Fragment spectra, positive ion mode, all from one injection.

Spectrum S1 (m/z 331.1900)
strong (>30%): 331.1898 [precursor]
medium (5-30%): 275.1279 [C16H19O4+] 149.0597 [C9H9O2+] 121.0648 [C8H9O+] 119.0856 [C9H11+] 109.0648 [C7H9O+] 107.0856 [C8H11+] 93.0700 [C7H9+] 81.0700 [C6H9+] 79.0544 [C6H7+]
Assignment: Composition C20H27O4+; not identified further. Confidence 1.00. Retention time: 164 s.

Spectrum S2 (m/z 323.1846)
strong (>30%): 323.1837 [precursor] 161.0962 [C11H13O+] 109.1012 [C8H13+] 109.0648 [C7H9O+]
medium (5-30%): 119.0856 [C9H11+] 99.0441 [C5H7O2+] 95.0492 [C6H7O+] 93.0700 [C7H9+] 83.0493 [C5H7O+] 81.0700 [C6H9+]
Assignment: Composition C18H27O5+; not identified further. Confidence 0.97. Retention time: 162 s.

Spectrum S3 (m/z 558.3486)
strong (>30%): 133.0859 99.0441 [C5H7O2+] 89.0598 [C4H9O2+]
medium (5-30%): 259.1538 [C13H23O5+] 177.1123 [C8H17O4+] 117.0546 [C5H9O3+] 99.0804 [C6H11O+] 87.0441 [C4H7O2+] 81.0700 [C6H9+] 73.0287 [C3H5O2+]
Assignment: Ion C25H52NO12+, likely [M+NH4]+ of C25H48O12; structure open. Confidence 0.97. Retention time: 167 s.

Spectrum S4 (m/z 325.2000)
strong (>30%): 325.1981 [precursor] 289.1791
medium (5-30%): 125.0961 [C8H13O+] 119.0856 [C9H11+] 109.1012 [C8H13+] 97.1012 [C7H13+] 95.0491 [C6H7O+] 79.0544 [C6H7+] 67.0546 [C5H7+] 57.0340 [C3H5O+]
Assignment: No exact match. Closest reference: FA 18:3;O2 ([M+H-H2O]+ 293.2111), shifted by +31.9898 (+O2). That gives C18H29O5+. The formula is firmer than the structure. Retention time: 158 s.

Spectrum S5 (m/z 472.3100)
strong (>30%): 133.0859 99.0804 [C6H11O+] 89.0598 [C4H9O2+]
medium (5-30%): 177.1122 [C8H17O4+] 101.0598 [C5H9O2+] 99.0440 [C5H7O2+] 87.0441 [C4H7O2+] 86.0965 81.0701 [C6H9+] 73.0286 [C3H5O2+]
Assignment: Ion C21H46NO10+, likely [M+NH4]+ of C21H42O10; structure open. Confidence 0.97. Retention time: 158 s.

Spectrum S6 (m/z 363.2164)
strong (>30%): 109.1012 [C8H13+] 107.0856 [C8H11+] 99.0441 [C5H7O2+]
medium (5-30%): 155.0701 [C8H11O3+] 119.0855 [C9H11+] 109.0648 [C7H9O+] 107.0492 [C7H7O+] 105.0699 [C8H9+] 93.0699 [C7H9+] 79.0544 [C6H7+]
Assignment: Composition C21H31O5+; not identified further. Confidence 1.00. Retention time: 163 s.

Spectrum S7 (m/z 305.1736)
strong (>30%): 287.1637 [C18H23O3+] 161.0962 [C11H13O+] 149.0598 [C9H9O2+] 121.0648 [C8H9O+] 109.0648 [C7H9O+] 105.0699 [C8H9+] 93.0699 [C7H9+] 91.0542 [C7H7+] 81.0700 [C6H9+] 79.0544 [C6H7+]
Assignment: Composition C18H25O4+; not identified further. Confidence 1.00. Retention time: 162 s.

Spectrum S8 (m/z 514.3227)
strong (>30%): 99.0441 [C5H7O2+] 89.0598 [C4H9O2+]
medium (5-30%): 497.2956 [C23H45O11+] 143.1068 [C8H15O2+] 133.0860 117.0546 [C5H9O3+] 99.0804 [C6H11O+] 87.0442 [C4H7O2+] 81.0701 [C6H9+] 73.0287 [C3H5O2+]
Assignment: Ion C23H48NO11+, likely [M+NH4]+ of C23H44O11; structure open. Confidence 0.95. Retention time: 163 s.

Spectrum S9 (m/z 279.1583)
strong (>30%): 279.1577 [precursor] 219.1380 [C14H19O2+] 183.1168 [C14H15+] 159.1169 [C12H15+] 147.1168 [C11H15+] 145.1012 [C11H13+] 141.0546 [C7H9O3+] 107.0855 [C8H11+] 105.0699 [C8H9+] 79.0544 [C6H7+]
Assignment: Composition C16H23O4+; not identified further. Confidence 1.00. Retention time: 159 s.
Possible structures for C16H22O4 [M+H]+ (probability): 7-oxobrefeldin A, CC1CCCC=CC2CC(=O)CC2C(O)C=CC(=O)O1 (0.16); not listed (0.84)

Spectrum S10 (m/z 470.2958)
strong (>30%): 99.0441 [C5H7O2+] 89.0598 [C4H9O2+]
medium (5-30%): 259.1537 187.1330 [C10H19O3+] 143.1066 [C8H15O2+] 133.0859 99.0804 [C6H11O+] 87.0441 [C4H7O2+] 81.0700 [C6H9+] 73.0286 [C3H5O2+]
Assignment: Ion C21H44NO10+, likely [M+NH4]+ of C21H40O10; structure open. Confidence 0.95. Retention time: 162 s.

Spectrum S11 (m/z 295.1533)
strong (>30%): 213.1274 [C15H17O+] 161.0962 [C11H13O+] 157.1013 [C12H13+] 143.0854 [C11H11+] 141.0546 [C7H9O3+] 117.0698 [C9H9+] 109.0648 [C7H9O+] 105.0698 [C8H9+] 91.0542 [C7H7+] 57.0340 [C3H5O+]
Assignment: Composition C16H23O5+; not identified further. Confidence 1.00. Retention time: 162 s.

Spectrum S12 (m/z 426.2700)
strong (>30%): 215.1280 [C11H19O4+] 133.0860 99.0805 [C6H11O+] 99.0441 [C5H7O2+] 89.0598 [C4H9O2+] 81.0701 [C6H9+]
medium (5-30%): 259.1539 143.1068 [C8H15O2+] 87.0442 [C4H7O2+] 73.0287 [C3H5O2+]
Assignment: Ion C19H40NO9+, likely [M+NH4]+ of C19H36O9; structure open. Confidence 0.97. Retention time: 160 s.

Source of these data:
Source given for the study: environmental samples
Acquired on: Q Exactive
Preparation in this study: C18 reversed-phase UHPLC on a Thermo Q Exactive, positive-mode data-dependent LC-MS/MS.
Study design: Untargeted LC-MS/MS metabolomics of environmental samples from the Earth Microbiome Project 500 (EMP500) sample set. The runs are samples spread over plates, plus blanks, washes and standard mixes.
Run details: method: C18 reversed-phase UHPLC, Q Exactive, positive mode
Study: EMP 500 Metabolomics
Accession: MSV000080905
